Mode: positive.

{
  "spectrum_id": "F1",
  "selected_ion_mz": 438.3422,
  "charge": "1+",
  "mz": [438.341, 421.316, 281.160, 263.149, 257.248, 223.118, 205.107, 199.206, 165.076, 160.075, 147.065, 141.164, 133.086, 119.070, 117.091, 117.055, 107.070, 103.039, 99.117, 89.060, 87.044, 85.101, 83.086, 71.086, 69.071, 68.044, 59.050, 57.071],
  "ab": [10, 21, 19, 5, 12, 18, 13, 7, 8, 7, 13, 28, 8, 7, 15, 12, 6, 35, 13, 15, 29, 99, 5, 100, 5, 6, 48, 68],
  "assignment": ["C22H48NO7+ (precursor)", "C22H45O7+ (loss of NH3)", "C12H25O7+ (loss of C10H23N)", "", "C16H33O2+ (loss of C6H15NO5)", "C9H19O6+", "C9H17O5+", "C13H27O+", "C6H13O5+", "C10H10NO+", "C6H11O4+", "C10H21+", "C6H13O3+", "C5H11O3+", "C6H13O2+", "C5H9O3+", "C4H11O3+", "C4H7O3+", "C7H15+", "C4H9O2+", "C4H7O2+", "C6H13+", "C6H11+", "C5H11+", "C5H9+", "", "C3H7O+", "C4H9+"]
}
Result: Likely formula C22H44O7 ([M+NH4]+, ion C22H48NO7+). Observed at 851 s. Energy setting: 30.

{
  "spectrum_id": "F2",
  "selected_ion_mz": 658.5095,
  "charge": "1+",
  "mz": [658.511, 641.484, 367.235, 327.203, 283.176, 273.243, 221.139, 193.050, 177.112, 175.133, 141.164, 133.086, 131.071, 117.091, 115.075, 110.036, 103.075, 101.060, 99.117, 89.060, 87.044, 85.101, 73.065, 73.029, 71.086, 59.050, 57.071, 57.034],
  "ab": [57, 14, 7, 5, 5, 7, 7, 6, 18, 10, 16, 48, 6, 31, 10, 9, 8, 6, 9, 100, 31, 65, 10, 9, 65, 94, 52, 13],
  "assignment": ["C33H72NO11+ (precursor)", "C33H69O11+ (loss of NH3)", "", "C14H31O8+", "C12H27O7+", "C16H33O3+", "C10H21O5+", "C10H9O4+", "C8H17O4+", "C9H19O3+", "C10H21+", "C6H13O3+", "C6H11O3+", "C6H13O2+", "C6H11O2+", "", "C5H11O2+", "C5H9O2+", "C7H15+", "C4H9O2+", "C4H7O2+", "C6H13+", "C4H9O+", "C3H5O2+", "C5H11+", "C3H7O+", "C4H9+", "C3H5O+"]
}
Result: Likely formula C33H68O11 ([M+NH4]+, ion C33H72NO11+). Likely class: Organooxygen compounds. Observed at 860 s. Energy setting: 30.
Candidates for C33H68O11 [M+NH4]+, with the chance of each: CCCCCCCCCCOCC(C)OCC(C)OCC(C)OCCOCCOCCOCCOCCOCCOCCO, p=49%; something else, p=51%

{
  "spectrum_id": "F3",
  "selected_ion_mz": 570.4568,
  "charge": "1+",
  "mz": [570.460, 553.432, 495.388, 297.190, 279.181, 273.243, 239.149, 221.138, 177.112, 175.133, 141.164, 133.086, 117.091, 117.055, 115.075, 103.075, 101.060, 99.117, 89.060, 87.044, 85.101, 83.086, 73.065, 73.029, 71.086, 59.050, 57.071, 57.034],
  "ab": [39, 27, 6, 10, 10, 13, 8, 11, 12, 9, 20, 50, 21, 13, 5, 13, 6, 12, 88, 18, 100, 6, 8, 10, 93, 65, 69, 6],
  "assignment": ["C29H64NO9+ (precursor)", "C29H61O9+ (loss of NH3)", "C26H55O8+ (loss of C3H9NO)", "C13H29O7+", "C13H27O6+", "C16H33O3+", "C10H23O6+", "C10H21O5+", "C8H17O4+", "C9H19O3+", "C10H21+", "C6H13O3+", "C6H13O2+", "C5H9O3+", "C6H11O2+", "C5H11O2+", "C5H9O2+", "C7H15+", "C4H9O2+", "C4H7O2+", "C6H13+", "C6H11+", "C4H9O+", "C3H5O2+", "C5H11+", "C3H7O+", "C4H9+", "C3H5O+"]
}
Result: Likely formula C29H60O9 ([M+NH4]+, ion C29H64NO9+). Likely class: Organooxygen compounds. Observed at 864 s. Energy setting: 30.
Candidates for C29H60O9 [M+NH4]+, with the chance of each: CCCCCCCCCCOCC(C)OCC(C)OCC(C)OCCOCCOCCOCCOCCO (in silico), p=21%; something else, p=79%

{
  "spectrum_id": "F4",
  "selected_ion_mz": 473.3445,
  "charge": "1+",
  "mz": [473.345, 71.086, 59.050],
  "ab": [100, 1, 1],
  "assignment": ["C24H50NaO7+ (precursor)", "C5H11+", "C3H7O+"]
}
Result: Likely formula C24H50O7 ([M+Na]+, ion C24H50NaO7+). Likely class: Organooxygen compounds. Another ion of the same compound would help confirm this. Observed at 865 s. Energy setting: 30.

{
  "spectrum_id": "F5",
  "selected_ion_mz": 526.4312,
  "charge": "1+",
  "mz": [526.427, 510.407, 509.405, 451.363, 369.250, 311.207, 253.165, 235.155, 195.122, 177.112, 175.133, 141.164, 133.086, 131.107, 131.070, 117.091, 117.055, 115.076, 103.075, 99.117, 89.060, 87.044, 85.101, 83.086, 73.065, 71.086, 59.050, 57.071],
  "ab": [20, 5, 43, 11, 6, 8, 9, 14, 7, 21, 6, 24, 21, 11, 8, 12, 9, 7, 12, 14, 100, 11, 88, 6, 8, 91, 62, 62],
  "assignment": ["C27H60NO8+ (precursor)", "", "C27H57O8+ (loss of NH3)", "C24H51O7+ (loss of C3H9NO)", "C17H37O8+ (loss of C10H23N)", "C14H31O7+", "C11H25O6+", "C11H23O5+", "C8H19O5+", "", "C9H19O3+", "C10H21+", "", "C7H15O2+", "C6H11O3+", "C6H13O2+", "C5H9O3+", "C6H11O2+", "C5H11O2+", "C7H15+", "", "C4H7O2+", "C6H13+", "C6H11+", "C4H9O+", "C5H11+", "C3H7O+", "C4H9+"]
}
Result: Likely formula C27H56O8 ([M+NH4]+, ion C27H60NO8+). Likely class: Organooxygen compounds. Observed at 867 s. Energy setting: 30.
Candidates for C27H56O8 [M+NH4]+, with the chance of each: CCCCCCCCCCOCC(C)OCC(C)OCC(C)OCCOCCOCCOCCO (in silico), p=18%; something else, p=82%

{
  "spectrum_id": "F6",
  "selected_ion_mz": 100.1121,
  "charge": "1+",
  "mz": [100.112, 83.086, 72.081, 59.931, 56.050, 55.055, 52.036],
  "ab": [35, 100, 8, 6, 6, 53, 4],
  "assignment": ["C6H14N+ (precursor)", "C6H11+ (loss of NH3)", "C4H10N+ (loss of C2H4)", "", "C3H6N+ (loss of C3H8)", "C4H7+ (loss of C2H7N)", ""]
}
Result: Ion formula C6H14N+; adduct and structure open. Likely class: Organonitrogen compounds. Observed at 867 s. Energy setting: 30.

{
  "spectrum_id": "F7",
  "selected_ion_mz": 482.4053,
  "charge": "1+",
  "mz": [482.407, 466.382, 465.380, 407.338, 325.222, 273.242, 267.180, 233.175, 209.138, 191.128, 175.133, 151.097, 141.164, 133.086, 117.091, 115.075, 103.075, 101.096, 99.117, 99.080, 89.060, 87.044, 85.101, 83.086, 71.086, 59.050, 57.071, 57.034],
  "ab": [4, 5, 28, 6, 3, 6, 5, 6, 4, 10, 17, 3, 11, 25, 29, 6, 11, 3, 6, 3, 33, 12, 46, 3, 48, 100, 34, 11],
  "assignment": ["C25H56NO7+ (precursor)", "", "C25H53O7+ (loss of NH3)", "C22H47O6+ (loss of C3H9NO)", "", "", "C12H27O6+", "C12H25O4+", "", "C9H19O4+", "C9H19O3+", "", "C10H21+", "", "C6H13O2+", "C6H11O2+", "C5H11O2+", "", "C7H15+", "", "", "C4H7O2+", "C6H13+", "", "C5H11+", "C3H7O+", "C4H9+", "C3H5O+"]
}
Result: Likely formula C25H52O7 ([M+NH4]+, ion C25H56NO7+). Likely class: Organooxygen compounds. Observed at 870 s. Energy setting: 30.
Candidates for C25H52O7 [M+NH4]+, with the chance of each: CCCCCCCCCCOCC(C)OCC(C)OCC(C)OCCOCCOCCO (in silico), p=21%; CCCCCCCCCCCCCOCCOCCOCCOCCOCCOCCO, p=3%; something else, p=76%

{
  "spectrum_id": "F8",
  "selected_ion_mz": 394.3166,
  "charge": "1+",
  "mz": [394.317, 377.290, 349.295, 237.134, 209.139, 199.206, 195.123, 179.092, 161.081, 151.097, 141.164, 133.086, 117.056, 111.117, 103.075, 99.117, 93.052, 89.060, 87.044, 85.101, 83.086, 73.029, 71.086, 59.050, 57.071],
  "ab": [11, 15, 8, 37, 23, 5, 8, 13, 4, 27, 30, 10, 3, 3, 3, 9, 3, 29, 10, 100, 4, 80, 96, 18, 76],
  "assignment": ["C20H44NO6+ (precursor)", "C20H41O6+ (loss of NH3)", "C19H41O5+ (loss of CH3NO)", "C10H21O6+ (loss of C10H23N)", "C9H21O5+ (loss of C11H23NO)", "C13H27O+ (loss of C7H17NO5)", "C8H19O5+ (loss of C12H25NO)", "C7H15O5+", "C7H13O4+", "C6H15O4+", "C10H21+", "C6H13O3+", "", "", "", "C7H15+", "", "C4H9O2+", "C4H7O2+", "C6H13+", "C6H11+", "C3H5O2+", "C5H11+", "C3H7O+", "C4H9+"]
}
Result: Likely formula C20H40O6 ([M+NH4]+, ion C20H44NO6+). Observed at 871 s. Energy setting: 30.

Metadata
Instrument: Thermo Scientific Q Exactive Plus
Repository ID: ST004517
